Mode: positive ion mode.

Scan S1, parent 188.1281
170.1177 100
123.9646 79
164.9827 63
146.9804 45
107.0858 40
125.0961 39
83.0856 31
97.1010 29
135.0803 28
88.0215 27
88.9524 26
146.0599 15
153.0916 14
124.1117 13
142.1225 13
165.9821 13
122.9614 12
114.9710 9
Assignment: Ion formula C9H18NO3+; adduct and structure open. (p = 0.95). RT = 154 s.
Candidates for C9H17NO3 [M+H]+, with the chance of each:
9-amino-9-oxononanoic acid, NC(=O)CCCCCCCC(=O)O 20%
none of these 80%
Fragment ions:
83.0856 C6H11+
97.1010 C7H13+ (C2H5NO3 lost)
107.0858 C8H11+ (CH7NO3 lost)
124.1117 C8H14N+ (CH2O2 + H2O lost)
125.0961 C8H13O+ (CH5NO2 lost)
135.0803 C9H11O+ (2 H2O + NH3 lost)
142.1225 C8H16NO+ (CH2O2 lost)
153.0916 C9H13O2+ (H2O + NH3 lost)
170.1177 C9H16NO2+ (H2O lost)

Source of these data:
Sample origin: Mus musculus
MS platform: Q Exactive
Study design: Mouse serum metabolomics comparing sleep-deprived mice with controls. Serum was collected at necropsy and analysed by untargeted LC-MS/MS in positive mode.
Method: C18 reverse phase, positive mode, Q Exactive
Health: healthy
Treatment: control (no sleep deprivation)
Material: serum
Extract: methanol-water (4:1)
Strain: C57BL/6N
Title: ONR Primary - plasma
